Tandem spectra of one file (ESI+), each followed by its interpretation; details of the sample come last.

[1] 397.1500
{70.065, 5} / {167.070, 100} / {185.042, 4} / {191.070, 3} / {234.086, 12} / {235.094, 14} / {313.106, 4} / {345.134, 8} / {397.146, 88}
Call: Ion C17H26NaO9+, likely [M+Na]+ of C17H26O9; structure open. Class: Organooxygen compounds. Estimated probability 0.94. Retention time: 1.6 min.
Annotated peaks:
- m/z 397.146 C17H26NaO9+ precursor
- m/z 235.094 C11H16NaO4+
- m/z 234.086 C11H15NaO4+•
- m/z 185.042 C6H10NaO5+
- m/z 167.070 C9H11O3+
Structure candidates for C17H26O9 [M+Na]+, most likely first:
- Dihydrosyringin, COc1cc(CCCO)cc(OC)c1OC1OC(CO)C(O)C(O)C1O 0.23
- not listed 0.77

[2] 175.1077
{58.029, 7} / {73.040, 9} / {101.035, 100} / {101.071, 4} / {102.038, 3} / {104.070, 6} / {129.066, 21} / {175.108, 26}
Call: Ion C7H15N2O3+, likely [M+H]+ of C7H14N2O3; structure open. Estimated probability 0.86. Retention time: 1.3 min.
Annotated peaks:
- m/z 175.108 C7H15N2O3+ precursor
- m/z 129.066 C5H9N2O2+ (loss of C2H6O)
- m/z 104.070 C4H10NO2+ (loss of C3H5NO)
- m/z 101.071 C4H9N2O+ (loss of C3H6O2)
- m/z 101.035 C3H5N2O2+ (loss of C4H10O)
- m/z 73.040 C2H5N2O+
- m/z 58.029 C2H4NO+
Structure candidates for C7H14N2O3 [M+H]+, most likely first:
- 4,5-diethoxyimidazolidin-2-one, CCOC1NC(=O)NC1OCC 0.34
- not listed 0.66

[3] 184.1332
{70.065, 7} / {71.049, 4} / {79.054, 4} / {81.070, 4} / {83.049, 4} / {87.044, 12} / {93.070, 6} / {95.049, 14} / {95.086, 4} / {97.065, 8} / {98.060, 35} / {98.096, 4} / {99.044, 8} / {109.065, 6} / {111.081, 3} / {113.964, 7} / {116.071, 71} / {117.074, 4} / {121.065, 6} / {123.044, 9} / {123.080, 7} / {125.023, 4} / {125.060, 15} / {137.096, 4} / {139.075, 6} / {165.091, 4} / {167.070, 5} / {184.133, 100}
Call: Ion C10H18NO2+, likely [M+H]+ of C10H17NO2; structure open. Estimated probability 0.90. Retention time: 0.4 min.
Annotated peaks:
- m/z 184.133 C10H18NO2+ precursor
- m/z 139.075 C8H11O2+ (loss of C2H7N)
- m/z 137.096 C9H13O+ (loss of CH5NO)
- m/z 125.060 C7H9O2+ (loss of C3H9N)
- m/z 121.065 C8H9O+ (loss of C2H9NO)
- m/z 116.071 C5H10NO2+ (loss of C5H8)
- m/z 111.081 C7H11O+ (loss of C3H7NO)
- m/z 109.065 C7H9O+ (loss of C3H9NO)
- m/z 99.044 C5H7O2+ (loss of C5H11N)
- m/z 98.096 C6H12N+ (loss of C4H6O2)
- m/z 98.060 C5H8NO+ (loss of C5H10O)
- m/z 97.065 C6H9O+ (loss of C4H9NO)
- m/z 95.086 C7H11+ (loss of C3H7NO2)
- m/z 95.049 C6H7O+ (loss of C4H11NO)
- m/z 93.070 C7H9+ (loss of C3H9NO2)
- m/z 87.044 C4H7O2+ (loss of C6H11N)
- m/z 83.049 C5H7O+
- m/z 81.070 C6H9+
- m/z 79.054 C6H7+
- m/z 71.049 C4H7O+
- m/z 70.065 C4H8N+

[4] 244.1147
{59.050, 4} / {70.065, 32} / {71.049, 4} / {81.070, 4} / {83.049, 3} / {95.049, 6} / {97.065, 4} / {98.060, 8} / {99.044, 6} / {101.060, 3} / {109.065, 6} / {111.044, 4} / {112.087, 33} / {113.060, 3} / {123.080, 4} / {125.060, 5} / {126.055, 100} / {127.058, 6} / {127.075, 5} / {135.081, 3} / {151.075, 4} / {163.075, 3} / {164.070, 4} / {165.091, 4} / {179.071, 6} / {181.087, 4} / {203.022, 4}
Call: No annotation. Retention time: 0.7 min.

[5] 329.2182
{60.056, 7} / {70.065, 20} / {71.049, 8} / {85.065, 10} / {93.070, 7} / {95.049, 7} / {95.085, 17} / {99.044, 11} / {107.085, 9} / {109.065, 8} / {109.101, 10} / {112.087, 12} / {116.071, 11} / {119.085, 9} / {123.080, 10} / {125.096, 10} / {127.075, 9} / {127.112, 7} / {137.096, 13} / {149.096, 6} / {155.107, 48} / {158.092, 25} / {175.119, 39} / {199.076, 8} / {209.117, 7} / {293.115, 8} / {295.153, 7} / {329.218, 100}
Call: Ion C15H29N4O4+, likely [M+H]+ of C15H28N4O4; structure open. Class: Carboxylic acids and derivatives. Estimated probability 0.93. Retention time: 2.1 min.
Annotated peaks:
- m/z 329.218 C15H29N4O4+ precursor
- m/z 209.117 C12H17O3+
- m/z 175.119 C6H15N4O2+
- m/z 158.092 C6H12N3O2+
- m/z 155.107 C9H15O2+
- m/z 149.096 C10H13O+
- m/z 137.096 C9H13O+
- m/z 127.112 C8H15O+
- m/z 127.075 C7H11O2+
- m/z 119.085 C9H11+
- m/z 116.071 C5H10NO2+
- m/z 112.087 C5H10N3+
- m/z 109.101 C8H13+
- m/z 109.065 C7H9O+
- m/z 107.085 C8H11+
- m/z 99.044 C5H7O2+
- m/z 95.085 C7H11+
- m/z 95.049 C6H7O+
- m/z 93.070 C7H9+
- m/z 85.065 C5H9O+
- m/z 71.049 C4H7O+
- m/z 70.065 C4H8N+

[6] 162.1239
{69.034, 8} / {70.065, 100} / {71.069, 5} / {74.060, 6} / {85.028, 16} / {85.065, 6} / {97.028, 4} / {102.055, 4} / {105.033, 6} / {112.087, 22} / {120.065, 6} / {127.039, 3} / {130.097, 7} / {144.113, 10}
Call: Ion C6H16N3O2+, likely [M+H]+ of C6H15N3O2; structure open. Estimated probability 0.93. Retention time: 0.3 min.
Annotated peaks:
- m/z 144.113 C6H14N3O+ (loss of H2O)
- m/z 130.097 C5H12N3O+ (loss of CH4O)
- m/z 112.087 C5H10N3+ (loss of CH6O2)
- m/z 85.065 C5H9O+ (loss of CH7N3O)
- m/z 85.028 C4H5O2+ (loss of C2H11N3)
- m/z 74.060 C3H8NO+ (loss of C3H8N2O)
- m/z 70.065 C4H8N+ (loss of C2H8N2O2)
- m/z 69.034 C4H5O+ (loss of C2H11N3O)

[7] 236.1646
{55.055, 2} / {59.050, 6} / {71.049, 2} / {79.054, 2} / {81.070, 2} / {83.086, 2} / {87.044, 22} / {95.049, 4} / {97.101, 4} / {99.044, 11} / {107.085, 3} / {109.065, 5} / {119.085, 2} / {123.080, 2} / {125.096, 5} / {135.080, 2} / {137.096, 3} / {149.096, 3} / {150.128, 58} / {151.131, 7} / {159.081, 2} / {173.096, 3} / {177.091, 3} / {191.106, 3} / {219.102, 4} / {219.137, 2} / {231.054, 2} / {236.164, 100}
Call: The ion is C14H22NO2+. Estimated probability 0.99. Retention time: 1.9 min.
Annotated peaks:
- m/z 236.164 C14H22NO2+ precursor
- m/z 191.106 C12H15O2+ (loss of C2H7N)
- m/z 177.091 C11H13O2+ (loss of C3H9N)
- m/z 173.096 C12H13O+ (loss of C2H9NO)
- m/z 150.128 C10H16N+ (loss of C4H6O2)
- m/z 149.096 C10H13O+ (loss of C4H9NO)
- m/z 137.096 C9H13O+ (loss of C5H9NO)
- m/z 119.085 C9H11+
- m/z 109.065 C7H9O+
- m/z 107.085 C8H11+
- m/z 99.044 C5H7O2+
- m/z 97.101 C7H13+
- m/z 95.049 C6H7O+
- m/z 87.044 C4H7O2+
- m/z 71.049 C4H7O+
- m/z 59.050 C3H7O+
- m/z 55.055 C4H7+

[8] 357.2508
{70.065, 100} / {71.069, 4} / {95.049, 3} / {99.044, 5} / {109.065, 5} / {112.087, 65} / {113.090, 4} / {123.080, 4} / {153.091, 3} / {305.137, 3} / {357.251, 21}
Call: Unknown. Retention time: 2.0 min.

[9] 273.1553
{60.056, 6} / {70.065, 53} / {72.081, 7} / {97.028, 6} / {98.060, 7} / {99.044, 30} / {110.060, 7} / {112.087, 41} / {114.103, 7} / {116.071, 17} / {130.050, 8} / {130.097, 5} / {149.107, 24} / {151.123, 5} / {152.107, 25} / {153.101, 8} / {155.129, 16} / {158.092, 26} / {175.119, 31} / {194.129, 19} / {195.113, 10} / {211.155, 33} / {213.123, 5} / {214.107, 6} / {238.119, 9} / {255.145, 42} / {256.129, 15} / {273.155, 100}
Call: Ion C11H21N4O4+, likely [M+H]+ of C11H20N4O4; structure open. Class: Carboxylic acids and derivatives. Estimated probability 0.96. Retention time: 0.4 min.
Annotated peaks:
- m/z 273.155 C11H21N4O4+ precursor
- m/z 256.129 C11H18N3O4+ (loss of NH3)
- m/z 255.145 C11H19N4O3+ (loss of H2O)
- m/z 238.119 C11H16N3O3+ (loss of H2O + NH3)
- m/z 214.107 C10H16NO4+ (loss of CH5N3)
- m/z 213.123 C10H17N2O3+ (loss of CH4N2O)
- m/z 211.155 C10H19N4O+ (loss of CH2O3)
- m/z 195.113 C10H15N2O2+ (loss of CH6N2O2)
- m/z 194.129 C10H16N3O+ (loss of CH5NO3)
- m/z 175.119 C6H15N4O2+ (loss of C5H6O2)
- m/z 158.092 C6H12N3O2+
- m/z 155.129 C7H15N4+
- m/z 153.101 C8H13N2O+
- m/z 152.107 C9H14NO+
- m/z 151.123 C9H15N2+
- m/z 149.107 C9H13N2+
- m/z 130.097 C5H12N3O+
- m/z 130.050 C5H8NO3+
- m/z 116.071 C5H10NO2+
- m/z 114.103 C5H12N3+
- m/z 112.087 C5H10N3+
- m/z 110.060 C6H8NO+
- m/z 99.044 C5H7O2+
- m/z 98.060 C5H8NO+
- m/z 97.028 C5H5O2+
- m/z 72.081 C4H10N+
- m/z 70.065 C4H8N+
Structure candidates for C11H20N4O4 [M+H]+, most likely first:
- CC(=O)CCC(=O)NC(CCCNC(=N)N)C(=O)O (in silico) 0.12
- not listed 0.88

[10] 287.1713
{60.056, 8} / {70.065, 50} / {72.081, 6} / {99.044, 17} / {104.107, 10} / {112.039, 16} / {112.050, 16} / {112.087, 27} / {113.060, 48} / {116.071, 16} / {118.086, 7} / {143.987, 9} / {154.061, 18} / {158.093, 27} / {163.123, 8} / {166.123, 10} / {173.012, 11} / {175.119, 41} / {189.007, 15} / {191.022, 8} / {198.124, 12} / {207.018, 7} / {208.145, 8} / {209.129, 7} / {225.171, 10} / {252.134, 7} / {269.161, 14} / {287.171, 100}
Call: Ion C12H23N4O4+, likely [M+H]+ of C12H22N4O4; structure open. Class: Carboxylic acids and derivatives. Estimated probability 0.95. Retention time: 0.5 min.
Annotated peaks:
- m/z 287.171 C12H23N4O4+ precursor
- m/z 269.161 C12H21N4O3+ (loss of H2O)
- m/z 252.134 C12H18N3O3+ (loss of H2O + NH3)
- m/z 225.171 C11H21N4O+ (loss of CH2O3)
- m/z 209.129 C11H17N2O2+ (loss of CH6N2O2)
- m/z 208.145 C11H18N3O+ (loss of CH5NO3)
- m/z 198.124 C9H16N3O2+ (loss of C3H7NO2)
- m/z 175.119 C6H15N4O2+
- m/z 166.123 C10H16NO+
- m/z 163.123 C10H15N2+
- m/z 158.093 C6H12N3O2+
- m/z 154.061 C6H8N3O2+
- m/z 118.086 C5H12NO2+
- m/z 116.071 C5H10NO2+
- m/z 113.060 C6H9O2+
- m/z 112.087 C5H10N3+
- m/z 112.050 C4H6N3O+
- m/z 112.039 C5H6NO2+
- m/z 104.107 C5H14NO+
- m/z 99.044 C5H7O2+
- m/z 72.081 C4H10N+
- m/z 70.065 C4H8N+
Structure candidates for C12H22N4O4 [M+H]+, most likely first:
- CC(=O)CCCC(=O)NC(CCCNC(=N)N)C(=O)O (in silico) 0.13
- CCC(=O)CCC(=O)NC(CCCNC(=N)N)C(=O)O (in silico) 0.03
- not listed 0.84

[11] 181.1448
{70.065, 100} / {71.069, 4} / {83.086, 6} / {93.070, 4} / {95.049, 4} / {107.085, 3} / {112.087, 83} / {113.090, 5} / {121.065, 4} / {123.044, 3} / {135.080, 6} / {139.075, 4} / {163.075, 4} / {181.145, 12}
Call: The ion is C9H17N4+. This ion alone may not settle the call. Estimated probability 0.98. Retention time: 0.5 min.
Annotated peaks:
- m/z 181.145 C9H17N4+ precursor
- m/z 112.087 C5H10N3+ (loss of C4H7N)
- m/z 83.086 C6H11+ (loss of C3H6N4)
- m/z 70.065 C4H8N+

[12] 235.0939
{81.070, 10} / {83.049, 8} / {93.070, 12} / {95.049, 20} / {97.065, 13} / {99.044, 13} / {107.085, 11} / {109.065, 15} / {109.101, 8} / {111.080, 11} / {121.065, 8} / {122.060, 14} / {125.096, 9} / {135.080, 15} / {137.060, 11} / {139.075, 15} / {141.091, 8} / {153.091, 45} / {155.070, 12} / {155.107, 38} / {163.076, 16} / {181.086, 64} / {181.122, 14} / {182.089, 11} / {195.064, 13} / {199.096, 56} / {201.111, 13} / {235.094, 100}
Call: The ion is C11H16NaO4+. This ion alone may not settle the call. Estimated probability 0.96. Retention time: 1.2 min.
Annotated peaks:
- m/z 235.094 C11H16NaO4+ precursor
- m/z 199.096 C10H15O4+ (loss of CHNa)
- m/z 195.064 C8H12NaO4+ (loss of C3H4)
- m/z 181.086 C10H13O3+ (loss of CH3NaO)
- m/z 163.076 C10H11O2+ (loss of CH5NaO2)
- m/z 155.107 C9H15O2+ (loss of C2HNaO2)
- m/z 155.070 C8H11O3+ (loss of C3H5NaO)
- m/z 153.091 C9H13O2+ (loss of C2H3NaO2)
- m/z 141.091 C8H13O2+ (loss of C3H3NaO2)
- m/z 139.075 C8H11O2+ (loss of C3H5NaO2)
- m/z 137.060 C8H9O2+ (loss of C3H7NaO2)
- m/z 121.065 C8H9O+
- m/z 111.080 C7H11O+
- m/z 109.101 C8H13+
- m/z 109.065 C7H9O+
- m/z 107.085 C8H11+
- m/z 99.044 C5H7O2+
- m/z 97.065 C6H9O+
- m/z 95.049 C6H7O+
- m/z 93.070 C7H9+
- m/z 83.049 C5H7O+
- m/z 81.070 C6H9+

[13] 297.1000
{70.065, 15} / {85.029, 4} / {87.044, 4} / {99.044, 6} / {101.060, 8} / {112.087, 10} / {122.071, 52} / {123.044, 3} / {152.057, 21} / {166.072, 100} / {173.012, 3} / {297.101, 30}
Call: Unknown. Retention time: 0.4 min.

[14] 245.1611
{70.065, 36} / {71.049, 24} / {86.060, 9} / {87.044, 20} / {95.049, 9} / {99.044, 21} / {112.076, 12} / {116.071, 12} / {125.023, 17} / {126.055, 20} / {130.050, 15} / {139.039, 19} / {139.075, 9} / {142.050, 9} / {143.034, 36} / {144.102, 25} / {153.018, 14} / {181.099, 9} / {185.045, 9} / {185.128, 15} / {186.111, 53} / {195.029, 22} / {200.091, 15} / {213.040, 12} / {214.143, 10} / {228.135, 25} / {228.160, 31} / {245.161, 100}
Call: Ion C10H21N4O3+, likely [M+H]+ of C10H20N4O3; structure open. Class: Carboxylic acids and derivatives. Estimated probability 0.95. Retention time: 0.5 min.
Annotated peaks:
- m/z 245.161 C10H21N4O3+ precursor
- m/z 228.135 C10H18N3O3+ (loss of NH3)
- m/z 185.128 C9H17N2O2+ (loss of CH4N2O)
- m/z 144.102 C7H14NO2+
- m/z 142.050 C6H8NO3+
- m/z 139.075 C8H11O2+
- m/z 130.050 C5H8NO3+
- m/z 126.055 C6H8NO2+
- m/z 125.023 C6H5O3+
- m/z 116.071 C5H10NO2+
- m/z 112.076 C6H10NO+
- m/z 99.044 C5H7O2+
- m/z 95.049 C6H7O+
- m/z 87.044 C4H7O2+
- m/z 86.060 C4H8NO+
- m/z 71.049 C4H7O+
- m/z 70.065 C4H8N+
Structure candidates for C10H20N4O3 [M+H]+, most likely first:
- CCOC(=O)C(CCCN=C(N)N)NC(C)=O 0.12
- not listed 0.88

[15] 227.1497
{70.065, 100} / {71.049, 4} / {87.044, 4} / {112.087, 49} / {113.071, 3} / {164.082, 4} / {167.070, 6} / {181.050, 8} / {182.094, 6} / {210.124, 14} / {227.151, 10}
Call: Best ion formula, uncertain: C10H19N4O2+. Estimated probability 0.51. Retention time: 0.5 min.
Annotated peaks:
- m/z 227.151 C10H19N4O2+ precursor
- m/z 210.124 C10H16N3O2+ (loss of NH3)
- m/z 112.087 C5H10N3+
- m/z 70.065 C4H8N+

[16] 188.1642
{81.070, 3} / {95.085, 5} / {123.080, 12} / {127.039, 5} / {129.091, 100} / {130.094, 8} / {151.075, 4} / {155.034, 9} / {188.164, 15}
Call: Ion C10H22NO2+, likely [M]+ of C10H22NO2; structure open. Class: Organonitrogen compounds. Estimated probability 0.97. Retention time: 1.4 min.
Annotated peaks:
- m/z 188.164 C10H22NO2+ precursor
- m/z 129.091 C7H13O2+ (loss of C3H9N)
- m/z 95.085 C7H11+ (loss of C3H11NO2)
Structure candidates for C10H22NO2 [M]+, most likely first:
- trimethyl-[2-(3-methylbutanoyloxy)ethyl]azanium, CC(C)CC(=O)OCC[N+](C)(C)C 0.16
- trimethyl(2-pentanoyloxyethyl)azanium, CCCCC(=O)OCC[N+](C)(C)C 0.08
- not listed 0.76

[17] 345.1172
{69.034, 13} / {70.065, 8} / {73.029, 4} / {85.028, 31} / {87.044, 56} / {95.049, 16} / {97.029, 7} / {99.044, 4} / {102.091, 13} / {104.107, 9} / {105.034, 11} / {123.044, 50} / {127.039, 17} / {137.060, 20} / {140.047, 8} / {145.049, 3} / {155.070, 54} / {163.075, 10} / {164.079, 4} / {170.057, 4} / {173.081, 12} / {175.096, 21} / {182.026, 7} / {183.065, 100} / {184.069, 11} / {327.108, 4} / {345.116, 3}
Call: Ion C15H21O9+, likely [M+H]+ of C15H20O9; structure open. Estimated probability 0.97. Retention time: 1.2 min.
Annotated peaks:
- m/z 345.116 C15H21O9+ precursor
- m/z 183.065 C9H11O4+
- m/z 175.096 C8H15O4+
- m/z 173.081 C8H13O4+
- m/z 163.075 C10H11O2+
- m/z 155.070 C8H11O3+
- m/z 137.060 C8H9O2+
- m/z 127.039 C6H7O3+
- m/z 123.044 C7H7O2+
- m/z 105.034 C7H5O+
- m/z 99.044 C5H7O2+
- m/z 97.029 C5H5O2+
- m/z 95.049 C6H7O+
- m/z 87.044 C4H7O2+
- m/z 85.028 C4H5O2+
- m/z 69.034 C4H5O+

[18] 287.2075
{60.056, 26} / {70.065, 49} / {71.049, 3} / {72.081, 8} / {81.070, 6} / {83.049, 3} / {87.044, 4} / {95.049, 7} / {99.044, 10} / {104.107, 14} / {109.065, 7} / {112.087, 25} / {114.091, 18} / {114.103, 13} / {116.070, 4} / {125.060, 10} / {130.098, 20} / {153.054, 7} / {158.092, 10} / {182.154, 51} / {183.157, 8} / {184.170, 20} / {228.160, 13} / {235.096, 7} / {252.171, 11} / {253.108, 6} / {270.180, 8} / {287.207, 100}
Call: Ion C13H27N4O3+, likely [M+H]+ of C13H26N4O3; structure open. Class: Carboxylic acids and derivatives. Estimated probability 0.93. Retention time: 1.0 min.
Annotated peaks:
- m/z 287.207 C13H27N4O3+ precursor
- m/z 270.180 C13H24N3O3+ (loss of NH3)
- m/z 252.171 C13H22N3O2+ (loss of H2O + NH3)
- m/z 228.160 C12H22NO3+ (loss of CH5N3)
- m/z 184.170 C11H22NO+
- m/z 182.154 C11H20NO+
- m/z 158.092 C6H12N3O2+
- m/z 153.054 C8H9O3+
- m/z 130.098 C5H12N3O+
- m/z 125.060 C7H9O2+
- m/z 116.070 C5H10NO2+
- m/z 114.103 C5H12N3+
- m/z 114.091 C6H12NO+
- m/z 112.087 C5H10N3+
- m/z 109.065 C7H9O+
- m/z 104.107 C5H14NO+
- m/z 99.044 C5H7O2+
- m/z 95.049 C6H7O+
- m/z 87.044 C4H7O2+
- m/z 83.049 C5H7O+
- m/z 81.070 C6H9+
- m/z 72.081 C4H10N+
- m/z 71.049 C4H7O+
- m/z 70.065 C4H8N+

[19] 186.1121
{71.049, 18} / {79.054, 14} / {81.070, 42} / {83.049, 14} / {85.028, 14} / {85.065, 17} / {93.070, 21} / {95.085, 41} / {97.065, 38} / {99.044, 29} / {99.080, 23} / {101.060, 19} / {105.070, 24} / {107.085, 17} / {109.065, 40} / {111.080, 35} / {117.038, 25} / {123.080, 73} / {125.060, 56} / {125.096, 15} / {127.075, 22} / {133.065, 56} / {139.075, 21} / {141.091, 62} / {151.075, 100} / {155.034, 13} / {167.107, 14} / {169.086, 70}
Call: The ion is C9H16NO3+. Estimated probability 0.99. Retention time: 1.1 min.
Annotated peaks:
- m/z 169.086 C9H13O3+ (loss of NH3)
- m/z 151.075 C9H11O2+ (loss of H2O + NH3)
- m/z 141.091 C8H13O2+ (loss of CH3NO)
- m/z 139.075 C8H11O2+ (loss of CH5NO)
- m/z 133.065 C9H9O+ (loss of 2 H2O + NH3)
- m/z 127.075 C7H11O2+ (loss of C2H5NO)
- m/z 125.060 C7H9O2+ (loss of C2H7NO)
- m/z 111.080 C7H11O+ (loss of C2H5NO2)
- m/z 109.065 C7H9O+ (loss of C2H7NO2)
- m/z 107.085 C8H11+ (loss of CH5NO3)
- m/z 105.070 C8H9+ (loss of CH7NO3)
- m/z 101.060 C5H9O2+ (loss of C4H7NO)
- m/z 99.080 C6H11O+ (loss of C3H5NO2)
- m/z 99.044 C5H7O2+ (loss of C4H9NO)
- m/z 97.065 C6H9O+ (loss of C3H7NO2)
- m/z 95.085 C7H11+ (loss of C2H5NO3)
- m/z 93.070 C7H9+ (loss of C2H7NO3)
- m/z 85.065 C5H9O+
- m/z 85.028 C4H5O2+
- m/z 83.049 C5H7O+
- m/z 81.070 C6H9+
- m/z 79.054 C6H7+
- m/z 71.049 C4H7O+

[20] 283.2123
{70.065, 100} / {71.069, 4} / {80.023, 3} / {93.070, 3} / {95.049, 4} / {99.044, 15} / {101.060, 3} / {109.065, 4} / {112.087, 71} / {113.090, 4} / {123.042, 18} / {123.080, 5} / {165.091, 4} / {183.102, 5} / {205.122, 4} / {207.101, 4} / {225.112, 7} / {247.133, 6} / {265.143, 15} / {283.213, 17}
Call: Unknown. Retention time: 2.1 min.

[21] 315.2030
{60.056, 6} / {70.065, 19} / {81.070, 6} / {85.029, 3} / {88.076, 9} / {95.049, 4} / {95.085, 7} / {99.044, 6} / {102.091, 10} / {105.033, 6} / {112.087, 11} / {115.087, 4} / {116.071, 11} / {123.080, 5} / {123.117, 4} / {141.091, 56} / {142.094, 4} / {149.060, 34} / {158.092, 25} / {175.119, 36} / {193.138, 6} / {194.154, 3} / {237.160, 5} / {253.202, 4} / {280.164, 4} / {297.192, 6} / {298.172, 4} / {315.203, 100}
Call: Ion C14H27N4O4+, likely [M+H]+ of C14H26N4O4; structure open. Class: Carboxylic acids and derivatives. Estimated probability 0.96. Retention time: 1.7 min.
Annotated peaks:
- m/z 315.203 C14H27N4O4+ precursor
- m/z 297.192 C14H25N4O3+ (loss of H2O)
- m/z 280.164 C14H22N3O3+ (loss of H2O + NH3)
- m/z 253.202 C13H25N4O+ (loss of CH2O3)
- m/z 237.160 C13H21N2O2+ (loss of CH6N2O2)
- m/z 194.154 C12H20NO+
- m/z 175.119 C6H15N4O2+
- m/z 158.092 C6H12N3O2+
- m/z 149.060 C9H9O2+
- m/z 141.091 C8H13O2+
- m/z 123.117 C9H15+
- m/z 116.071 C5H10NO2+
- m/z 115.087 C5H11N2O+
- m/z 112.087 C5H10N3+
- m/z 105.033 C7H5O+
- m/z 102.091 C5H12NO+
- m/z 99.044 C5H7O2+
- m/z 95.085 C7H11+
- m/z 95.049 C6H7O+
- m/z 88.076 C4H10NO+
- m/z 85.029 C4H5O2+
- m/z 81.070 C6H9+
- m/z 70.065 C4H8N+
Structure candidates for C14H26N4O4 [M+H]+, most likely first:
- CCCCC(=O)CCC(=O)NC(CCCNC(=N)N)C(=O)O (in silico) 0.17
- not listed 0.83

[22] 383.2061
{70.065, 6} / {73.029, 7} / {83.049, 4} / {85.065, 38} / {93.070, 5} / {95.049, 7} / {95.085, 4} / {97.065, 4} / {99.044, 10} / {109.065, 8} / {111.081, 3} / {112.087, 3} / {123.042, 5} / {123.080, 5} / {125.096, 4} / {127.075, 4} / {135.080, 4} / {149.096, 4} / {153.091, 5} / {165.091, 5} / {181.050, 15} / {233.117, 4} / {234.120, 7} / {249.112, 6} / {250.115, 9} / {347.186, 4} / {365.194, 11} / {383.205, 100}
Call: Level 4: C20H31O7+. Retention time: 2.0 min.
Annotated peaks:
- m/z 383.205 C20H31O7+ precursor
- m/z 365.194 C20H29O6+ (loss of H2O)
- m/z 347.186 C20H27O5+ (loss of 2 H2O)
- m/z 249.112 C14H17O4+
- m/z 233.117 C14H17O3+
- m/z 181.050 C9H9O4+
- m/z 165.091 C10H13O2+
- m/z 153.091 C9H13O2+
- m/z 149.096 C10H13O+
- m/z 127.075 C7H11O2+
- m/z 111.081 C7H11O+
- m/z 109.065 C7H9O+
- m/z 99.044 C5H7O2+
- m/z 97.065 C6H9O+
- m/z 95.085 C7H11+
- m/z 95.049 C6H7O+
- m/z 93.070 C7H9+
- m/z 85.065 C5H9O+
- m/z 83.049 C5H7O+
- m/z 73.029 C3H5O2+

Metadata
Species: Homo sapiens
Acquired on: Q Exactive
Extract: ethanol-water (9:1)
Method: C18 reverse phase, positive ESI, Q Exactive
Time: day 6
Material: oral cavity swab
